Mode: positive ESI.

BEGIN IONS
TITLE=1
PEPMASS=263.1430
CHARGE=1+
81.070 18 C6H9+
91.055 13 C7H7+
93.071 13 C7H9+
95.086 18 C7H11+
105.034 15 C7H5O+
105.071 19 C8H9+
107.086 23 C8H11+
109.102 19 C8H13+
119.086 15 C9H11+
121.102 17 C9H13+
123.117 13
143.086 13 C11H11+
147.117 25 C11H15+
159.117 10 C12H15+
161.133 11
171.081 37 C12H11O+ (C7H8 lost)
175.112 10 C12H15O+ (C7H4 lost)
189.128 16
215.085 11
219.118 12 C17H15+ (C2H4O lost)
221.133 15 C17H17+ (C2H2O lost)
230.108 31
231.139 13
245.133 60 C19H17+ (H2O lost)
245.190 11
248.120 25 C18H16O+•
261.091 13
263.143 100 precursor
END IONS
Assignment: Ion formula C19H19O+; adduct and structure open. Elutes at 10.5 min.

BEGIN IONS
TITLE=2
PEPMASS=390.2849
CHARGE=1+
81.071 11 C6H9+
83.050 16 C5H7O+
93.071 5 C7H9+
97.065 15 C6H9O+
97.102 6 C7H13+
101.060 20 C5H9O2+
107.086 9 C8H11+
111.044 100 C6H7O2+
111.081 6 C7H11O+
115.076 44 C6H11O2+
119.086 7 C9H11+
121.102 11 C9H13+
129.055 60 C6H9O3+
129.091 6 C7H13O2+
139.112 14 C9H15O+
143.070 67 C7H11O3+
147.065 14 C6H11O4+
147.117 6 C11H15+
161.081 71 C7H13O4+
163.149 15 C12H19+
171.138 11 C10H19O2+
181.159 16 C12H21O+
213.185 18
281.154 6
309.208 6 C18H29O4+ (C2H11NO2 lost)
341.213 12
359.243 8
373.235 6
END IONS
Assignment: Likely formula C20H36O6 ([M+NH4]+, ion C20H40NO6+). Likely class: Fatty Acyls. Elutes at 10.8 min.

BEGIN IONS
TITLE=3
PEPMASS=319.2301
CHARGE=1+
83.086 6 C6H11+
85.102 9 C6H13+
89.060 11
93.070 8 C7H9+
95.086 15 C7H11+
97.102 7 C7H13+
101.060 100 C5H9O2+
105.070 9 C8H9+
107.086 10 C8H11+
109.065 9 C7H9O+
109.101 10 C8H13+
119.086 10 C9H11+
121.101 8 C9H13+
123.117 6 C9H15+
133.101 11 C10H13+
135.117 8 C10H15+
147.117 7 C11H15+
149.096 8 C10H13O+
157.101 9
159.117 9 C12H15+
171.117 7
173.133 10 C13H17+
201.166 7
219.178 10 C12H27OS+
273.189 17 C15H29O2S+ (C2H6O lost)
287.164 10
287.202 29
301.216 12
END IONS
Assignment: Level 4: C17H34O3S | [M+H]+. Elutes at 10.8 min.

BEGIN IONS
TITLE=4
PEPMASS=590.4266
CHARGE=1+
81.070 13 C6H9+
84.045 20
85.102 16 C6H13+
87.045 15 C4H7O2+
89.060 100
93.071 13 C7H9+
95.086 17 C7H11+
107.086 17 C8H11+
109.102 11 C8H13+
121.065 37 C8H9O+
121.101 13 C9H13+
133.086 60
135.081 11 C9H11O+
147.081 15 C10H11O+
147.117 10 C11H15+
149.097 10 C10H13O+
149.133 9 C11H17+
163.148 15 C12H19+
165.091 20 C10H13O2+
173.133 20 C13H17+
177.113 9
215.143 11 C15H19O+
233.155 9 C15H21O2+
247.206 29 C17H27O+
251.164 34 C15H23O3+
291.232 32 C19H31O2+
352.212 14
573.402 14 C31H57O9+ (NH3 lost)
END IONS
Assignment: Ion formula C31H60NO9+; adduct and structure open. Elutes at 10.7 min.

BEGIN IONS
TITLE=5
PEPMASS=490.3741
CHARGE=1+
86.097 3
104.107 98 C5H14NO+
132.102 19 C6H14NO2+
490.374 100 precursor
END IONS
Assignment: Ion formula C26H52NO7+; adduct and structure open. Elutes at 10.3 min.

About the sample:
Source given for the study: environmental samples
Mass spectrometer: Q Exactive
Preparation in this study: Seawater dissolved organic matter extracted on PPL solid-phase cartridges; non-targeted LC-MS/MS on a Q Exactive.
Extract: PPL solid-phase extraction
Setting: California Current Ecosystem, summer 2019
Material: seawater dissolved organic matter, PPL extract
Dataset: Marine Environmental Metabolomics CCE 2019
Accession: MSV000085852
